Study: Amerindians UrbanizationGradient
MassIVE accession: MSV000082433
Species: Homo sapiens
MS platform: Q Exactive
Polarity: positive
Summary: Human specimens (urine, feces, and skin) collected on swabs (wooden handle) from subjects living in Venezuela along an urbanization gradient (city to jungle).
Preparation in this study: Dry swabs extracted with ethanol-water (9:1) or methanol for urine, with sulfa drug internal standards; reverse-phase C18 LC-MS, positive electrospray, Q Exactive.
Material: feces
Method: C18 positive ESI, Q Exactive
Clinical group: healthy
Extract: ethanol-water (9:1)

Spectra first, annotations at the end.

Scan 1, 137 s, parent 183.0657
183.065 10 C9H11O4+ precursor
166.086 6
165.091 9
165.055 8
164.071 8
155.070 32 C8H11O3+ (loss of CO)
140.047 27 C7H8O3+•
137.096 12
137.060 28
136.076 8
133.028 24
131.974 13
125.060 9
123.080 9
123.044 100 C7H7O2+ (loss of C2H4O2)
119.086 7
113.964 24
105.070 6
95.086 10
95.049 78 C6H7O+ (loss of C3H4O3)
85.065 7
67.055 6 C5H7+
Scan 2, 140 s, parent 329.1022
312.094 7
311.091 100 C18H15O5+ (loss of H2O)
296.067 11 C17H12O5+•
283.096 5 C17H15O4+ (loss of CH2O2)
280.070 4
279.065 34 C17H11O4+ (loss of CH6O2)
251.070 10 C16H11O3+ (loss of C2H6O3)
227.212 5
156.138 20
137.060 3
72.081 6
Scan 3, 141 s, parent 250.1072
250.107 11 C13H16NO4+ precursor
126.055 19 C6H8NO2+
98.060 100 C5H8NO+
70.065 6 C4H8N+
Scan 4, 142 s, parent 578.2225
477.154 22 C27H25O8+
340.131 35 C20H20O5+•
327.087 28 C18H15O6+
322.120 20 C20H18O4+•
315.086 33 C17H15O6+
310.119 48 C19H18O4+•
297.111 25 C18H17O4+
285.111 30 C17H17O4+
223.059 14 C11H11O5+
205.050 13 C11H9O4+
193.050 79 C10H9O4+
177.055 13 C10H9O3+
162.068 29 C10H10O2+•
161.060 71 C10H9O2+
153.055 56 C8H9O3+
151.039 100 C8H7O3+
149.060 89 C9H9O2+
147.044 16 C9H7O2+
137.060 85 C8H9O2+
133.065 14 C9H9O+
125.060 14 C7H9O2+
121.065 19 C8H9O+
Scan 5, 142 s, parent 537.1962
375.144 9 C20H23O7+
357.134 20 C20H21O6+
341.120 6
340.118 14
339.124 14 C20H19O5+
327.123 15 C19H19O5+
321.112 11
307.096 7
233.081 13 C13H13O4+
221.081 11 C12H13O4+
205.086 12 C12H13O3+
203.070 42 C12H11O3+
191.070 14 C11H11O3+
189.091 20 C12H13O2+
175.075 8 C11H11O2+
165.055 5 C9H9O3+
157.065 17 C11H9O+
151.039 100 C8H7O3+
137.060 71 C8H9O2+
129.070 5 C10H9+
86.097 6
81.034 12 C5H5O+
Scan 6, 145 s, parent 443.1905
263.128 30 C15H19O4+
245.117 40 C15H17O3+
233.117 50 C14H17O3+
227.107 11 C15H15O2+
217.123 12 C14H17O2+
215.107 40 C14H15O2+
203.107 16 C13H15O2+
199.112 13 C14H15O+
189.127 3
187.112 47 C13H15O+
173.096 11 C12H13O+
171.117 4 C13H15+
159.117 7 C12H15+
159.081 3
136.084 3
135.080 100 C9H11O+
111.044 4 C6H7O2+
97.065 3
86.097 4
70.065 7
Scan 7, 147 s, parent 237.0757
237.076 10 C12H13O5+ precursor
219.065 43 C12H11O4+ (loss of H2O)
218.154 6
191.070 27 C11H11O3+ (loss of CH2O2)
187.039 15 C11H7O3+ (loss of CH6O2)
178.058 3
177.055 16 C10H9O3+ (loss of C2H4O2)
163.075 13 C10H11O2+ (loss of C2H2O3)
163.039 11 C9H7O3+ (loss of C3H6O2)
159.044 6 C10H7O2+ (loss of C2H6O3)
151.039 100 C8H7O3+ (loss of C4H6O2)
149.023 4
145.028 5 C9H5O2+ (loss of C3H8O3)
137.060 6 C8H9O2+
131.049 12 C9H7O+
103.054 5 C8H7+
Scan 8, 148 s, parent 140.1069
140.107 100 C8H14NO+ precursor
123.081 9 C8H11O+ (loss of NH3)
122.097 10 C8H12N+ (loss of H2O)
116.966 2
113.096 1 C7H13O+ (loss of HCN)
112.112 1 C7H14N+ (loss of CO)
112.076 8 C6H10NO+ (loss of C2H4)
111.068 5
105.070 1 C8H9+ (loss of H2O + NH3)
97.101 1 C7H13+ (loss of HNCO)
97.065 3 C6H9O+ (loss of C2H5N)
95.086 15 C7H11+ (loss of CH3NO)
93.070 2 C7H9+ (loss of CH5NO)
84.045 1 C4H6NO+ (loss of C4H8)
81.070 3 C6H9+ (loss of C2H5NO)
74.097 3 C4H12N+ (loss of C4H2O)
71.049 1 C4H7O+ (loss of C4H7N)
69.070 2 C5H9+ (loss of C3H5NO)
67.055 2 C5H7+ (loss of C3H7NO)
56.965 12
56.050 1 C3H6N+ (loss of C5H8O)
55.055 2 C4H7+ (loss of C4H7NO)
Scan 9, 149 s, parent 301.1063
301.107 11 C17H17O5+ precursor
273.112 6
241.086 6 C15H13O3+ (loss of C2H4O2)
213.091 4 C14H13O2+ (loss of C3H4O3)
181.065 5
178.058 5
177.055 100 C10H9O3+
151.039 38 C8H7O3+
149.060 45 C9H9O2+
137.060 7 C8H9O2+
Scan 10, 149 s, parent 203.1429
203.142 17 C14H19O+ precursor
187.087 3
160.120 5
159.117 100 C12H15+ (loss of C2H4O)
157.101 3
144.094 3
119.086 78 C9H11+ (loss of C5H8O)
Scan 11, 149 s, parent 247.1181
230.093 27 C12H12N3O2+ (loss of NH3)
204.113 13 C11H14N3O+ (loss of HNCO)
188.090 4
187.087 100 C11H11N2O+ (loss of CH4N2O)
159.092 8 C10H11N2+ (loss of C2H4N2O2)
140.034 9
112.039 4
Scan 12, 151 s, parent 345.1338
345.134 25 C19H21O6+ precursor
327.123 6 C19H19O5+ (loss of H2O)
309.112 6 C19H17O4+ (loss of 2 H2O)
285.112 44 C17H17O4+ (loss of C2H4O2)
277.086 33 C18H13O3+ (loss of CH8O3)
253.086 11 C16H13O3+ (loss of C3H8O3)
225.091 4 C15H13O2+
221.081 7 C12H13O4+
203.070 11 C12H11O3+
195.065 5 C10H11O4+
193.086 5 C11H13O3+
191.070 25 C11H11O3+
177.055 42 C10H9O3+
175.076 16 C11H11O2+
163.076 8 C10H11O2+
161.060 13 C10H9O2+
153.055 7 C8H9O3+
151.039 15 C8H7O3+
149.060 8 C9H9O2+
143.049 4 C10H7O+
137.060 100 C8H9O2+
86.097 4
Scan 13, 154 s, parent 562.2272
340.131 23 C20H20O5+•
328.130 28 C19H20O5+•
325.107 16 C19H17O5+
311.091 20 C18H15O5+
310.119 62 C19H18O4+•
299.091 23 C17H15O5+
298.118 13
297.111 22 C18H17O4+
285.112 29 C17H17O4+
225.075 15 C11H13O5+
207.065 13 C11H11O4+
195.065 18 C10H11O4+
180.102 16 C10H14NO2+
177.055 65 C10H9O3+
162.068 15 C10H10O2+•
161.060 70 C10H9O2+
153.055 95 C8H9O3+
149.060 100 C9H9O2+
137.060 63 C8H9O2+
133.065 12 C9H9O+
125.060 30 C7H9O2+
86.097 12
Scan 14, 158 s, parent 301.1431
269.081 7
265.122 17 C18H17O2+ (loss of 2 H2O)
245.070 4
237.091 5 C16H13O2+ (loss of C2H8O2)
189.091 9 C12H13O2+
177.055 3
171.081 9 C12H11O+
161.060 5 C10H9O2+
159.081 8 C11H11O+
157.065 4
149.060 5 C9H9O2+
145.065 10 C10H9O+
137.060 5 C8H9O2+
133.065 15 C9H9O+
123.044 6 C7H7O2+
121.065 14 C8H9O+
107.049 100 C7H7O+
Scan 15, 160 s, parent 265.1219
265.122 44 C18H17O2+ precursor
250.099 5
247.112 3
237.091 8 C16H13O2+ (loss of C2H4)
236.083 5
223.076 7 C15H11O2+ (loss of C3H6)
219.081 4 C16H11O+ (loss of C2H6O)
210.068 5
171.081 17 C12H11O+ (loss of C6H6O)
157.065 6 C11H9O+
145.065 10 C10H9O+
133.065 34 C9H9O+
121.065 27 C8H9O+
108.052 3
107.049 100 C7H7O+
Scan 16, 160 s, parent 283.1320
265.122 22 C18H17O2+ (loss of H2O)
250.099 3
237.091 7
236.083 3
223.076 5
210.068 3
171.081 14 C12H11O+
159.081 6 C11H11O+
157.065 4 C11H9O+
145.065 15 C10H9O+
133.065 18 C9H9O+
121.065 18 C8H9O+
107.049 100 C7H7O+
Scan 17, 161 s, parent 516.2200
433.165 5 C26H25O6+ (loss of CH9NO3)
421.165 5 C25H25O6+ (loss of C2H9NO3)
297.112 10 C18H17O4+
285.112 18 C17H17O4+
265.086 6 C17H13O3+
177.055 4 C10H9O3+
161.060 3
151.039 3
137.060 100 C8H9O2+
Scan 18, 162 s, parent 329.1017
312.094 8
311.091 100 C18H15O5+ (loss of H2O)
296.067 10 C17H12O5+•
283.096 9 C17H15O4+ (loss of CH2O2)
280.070 4
279.065 32 C17H11O4+ (loss of CH6O2)
251.070 10 C16H11O3+ (loss of C2H6O3)
137.060 4 C8H9O2+
Scan 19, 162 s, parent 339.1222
339.125 23 C20H19O5+ precursor
321.112 13 C20H17O4+ (loss of H2O)
308.100 8
307.096 100 C19H15O4+ (loss of CH4O)
289.086 6 C19H13O3+ (loss of CH6O2)
279.101 10 C18H15O3+ (loss of C2H4O2)
261.091 6 C18H13O2+ (loss of C2H6O3)
247.075 7 C17H11O2+ (loss of C3H8O3)
219.081 9 C16H11O+
215.070 10 C13H11O3+
214.107 6
177.055 17 C10H9O3+
175.075 8 C11H11O2+
162.068 81 C10H10O2+•
161.060 30 C10H9O2+
149.060 7 C9H9O2+
147.044 7 C9H7O2+
137.060 36 C8H9O2+
133.065 11 C9H9O+
131.049 11 C9H7O+
130.041 9
105.070 7 C8H9+
Scan 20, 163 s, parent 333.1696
269.117 6 C17H17O3+ (loss of C2H8O2)
191.107 23 C12H15O2+
173.096 32 C12H13O+
164.079 4
163.075 100 C10H11O2+
151.075 6 C9H11O2+
147.080 11 C10H11O+
145.065 7 C10H9O+
137.060 8 C8H9O2+
Scan 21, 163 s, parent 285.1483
267.138 7 C18H19O2+ (loss of H2O)
253.086 9
239.107 23 C16H15O2+ (loss of C2H6O)
191.107 13 C12H15O2+ (loss of C6H6O)
173.096 30 C12H13O+
156.011 3
147.080 28 C10H11O+
145.065 7 C10H9O+
134.068 4
133.065 100 C9H9O+
121.065 10 C8H9O+
108.052 3
107.049 13 C7H7O+
105.070 4 C8H9+
Scan 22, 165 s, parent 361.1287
343.118 39 C19H19O6+ (loss of H2O)
331.117 11 C18H19O6+ (loss of CH2O)
311.090 16 C18H15O5+ (loss of CH6O2)
297.112 15 C18H17O4+ (loss of CH2O2 + H2O)
293.080 20 C18H13O4+ (loss of CH8O3)
285.112 45 C17H17O4+ (loss of C2H4O3)
284.104 15 C17H16O4+•
273.112 14 C16H17O4+ (loss of C3H4O3)
270.089 14 C16H14O4+•
265.086 28 C17H13O3+ (loss of C2H8O4)
261.054 12 C17H9O3+
253.086 100 C16H13O3+
225.091 18 C15H13O2+
221.060 10
163.039 12 C9H7O3+
161.060 65 C10H9O2+
151.039 15 C8H7O3+
149.060 13 C9H9O2+
137.060 53 C8H9O2+
123.117 12 C9H15+
95.086 12 C7H11+
81.070 13 C6H9+
Scan 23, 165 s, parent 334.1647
282.120 7
281.117 100 C18H17O3+ (loss of 2 H2O + NH3)
263.106 18 C18H15O2+ (loss of H9NO3)
239.107 6 C16H15O2+ (loss of C2H9NO3)
205.086 13 C12H13O3+
187.075 24 C12H11O2+
179.070 3
173.096 3
163.075 10 C10H11O2+
161.060 6 C10H9O2+
145.065 10 C10H9O+
133.065 54 C9H9O+
107.049 31 C7H7O+
Scan 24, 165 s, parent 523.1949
328.130 13 C19H20O5+•
327.122 7 C19H19O5+
325.107 9 C19H17O5+
310.119 11 C19H18O4+•
298.119 4
297.112 4 C18H17O4+
285.112 8 C17H17O4+
203.070 37 C12H11O3+
179.070 100 C10H11O3+
177.055 7 C10H9O3+
175.075 9 C11H11O2+
161.060 33 C10H9O2+
151.075 7 C9H11O2+
149.060 12 C9H9O2+
147.044 35 C9H7O2+
137.060 27 C8H9O2+
133.065 7 C9H9O+
133.029 6 C8H5O2+
119.049 8 C8H7O+
88.076 9
86.097 5
55.018 9 C3H3O+
Scan 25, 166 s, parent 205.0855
205.086 34 C12H13O3+ precursor
187.075 44 C12H11O2+ (loss of H2O)
159.081 22 C11H11O+ (loss of CH2O2)
145.065 100 C10H9O+ (loss of C2H4O2)

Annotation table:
1 (183.0657): Formula C9H10O4, ion [M+H]+. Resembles Syringaldehyde (COc1cc(C=O)cc(OC)c1O) but not peak for peak; possibly an isomer.
2 (329.1022): Ion C18H17O6+, likely [M+H]+ of C18H16O6; structure open.
3 (250.1072): Ion C13H16NO4+, likely [M+H]+ of C13H15NO4; structure open.
Candidates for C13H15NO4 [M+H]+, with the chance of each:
- 0.06 (4-methoxyphenyl) 3-oxopiperidine-1-carboxylate, COc1ccc(OC(=O)N2CCCC(=O)C2)cc1
- 0.05 (3-methoxyphenyl) 3-oxopiperidine-1-carboxylate, COc1cccc(OC(=O)N2CCCC(=O)C2)c1
- 0.04 (2-methoxyphenyl) 3-oxopiperidine-1-carboxylate, COc1ccccc1OC(=O)N1CCCC(=O)C1
- 0.03 1-[2-(2-methoxyphenoxy)ethyl]pyrrolidine-2,5-dione, COc1ccccc1OCCN1C(=O)CCC1=O
- 0.82 something else
4 (578.2225): Ion C28H36NO12+, likely [M+NH4]+ of C28H32O12; structure open.
Candidates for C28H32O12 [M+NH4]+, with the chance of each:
- 0.12 COc1cc(C(O)C(CO)Oc2ccc(C(O)C(CO)Oc3ccc(C(=O)O)cc3OC)cc2OC)ccc1O (in silico)
- 0.88 something else
5 (537.1962): Ion C26H33O12+, likely [M+H]+ of C26H32O12; structure open.
Candidates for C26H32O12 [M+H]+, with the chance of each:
- 0.22 1-Hydroxypinoresinol 1-O-glucoside, COc1cc(C2OCC3(OC4OC(CO)C(O)C(O)C4O)C(c4ccc(O)c(OC)c4)OCC23)ccc1O
- 0.07 COc1cc(C2OCC(C(=O)c3ccc(OC4OC(CO)C(O)C(O)C4O)c(OC)c3)C2CO)ccc1O
- 0.71 something else
6 (443.1905): Ion C21H31O10+, likely [M+H]+ of C21H30O10; structure open.
Candidates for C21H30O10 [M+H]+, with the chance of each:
- 0.08 CC(C=CC1(O)C(C)=CC(=O)CC1(C)COC1OC(CO)C(O)C(O)C1O)=CC(=O)O
- 0.05 CC(C=CC1(O)C(COC2OC(CO)C(O)C(O)C2O)=CC(=O)CC1(C)C)=CC(=O)O
- 0.87 something else
7 (237.0757): Ion C12H13O5+, likely [M+H]+ of C12H12O5; structure open.
8 (140.1069): The ion is C8H14NO+.
9 (301.1063): Level 3: related to the [M+H]+ ion of a known compound, COc1ccc2c(c1)C(=O)CC(c1ccccc1)O2, with +CH2O2 (+46.0055 Da). 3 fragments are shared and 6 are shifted. Likely C17H16O5, observed as [M+H]+. The formula is firmer than the structure.
10 (203.1429): The ion is C14H19O+.
11 (247.1181): Ion C12H15N4O2+, likely [M+H]+ of C12H14N4O2; structure open.
12 (345.1338): The ion is C19H21O6+.
13 (562.2272): Ion C28H36NO11+, likely [M+NH4]+ of C28H32O11; structure open.
14 (301.1431): Ion C18H21O4+, likely [M+H]+ of C18H20O4; structure open.
15 (265.1219): The ion is C18H17O2+.
16 (283.1320): Level 3: related to the [M+H-H2O]+ ion of Enterodiol, OCC(Cc1cccc(O)c1)C(CO)Cc1cccc(O)c1, with -H2 (-2.0157 Da). 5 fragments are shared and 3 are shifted. Ion formula C18H19O3+. The formula is firmer than the structure.
17 (516.2200): Ion C27H34NO9+, likely [M+NH4]+ of C27H30O9; structure open.
Candidates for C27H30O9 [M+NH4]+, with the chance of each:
- 0.45 COc1cc(C(CO)C(O)c2cc(OC)c3c(c2)C(CO)C(c2ccc(O)c(OC)c2)O3)ccc1O
- 0.55 something else
18 (329.1017): Ion C18H17O6+, likely [M+H]+ of C18H16O6; structure open.
19 (339.1222): The ion is C20H19O5+. Possibly formed in the source.
20 (333.1696): The ion is C19H25O5+.
21 (285.1483): The ion is C18H21O3+.
22 (361.1287): Ion C19H21O7+, likely [M+H]+ of C19H20O7; structure open.
Candidates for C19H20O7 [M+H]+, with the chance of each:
- 0.15 Curlignan, COC(=O)c1cc(OC)c2c(c1)C(CO)C(c1ccc(O)c(OC)c1)O2
- 0.05 COc1cc(C2Oc3c(OC)cc(C(=O)CO)cc3C2CO)ccc1O (in silico)
- 0.80 something else
23 (334.1647): Ion C18H24NO5+, likely [M+NH4]+ of C18H20O5; structure open.
24 (523.1949): The ion is C29H31O9+.
25 (205.0855): The ion is C12H13O3+.
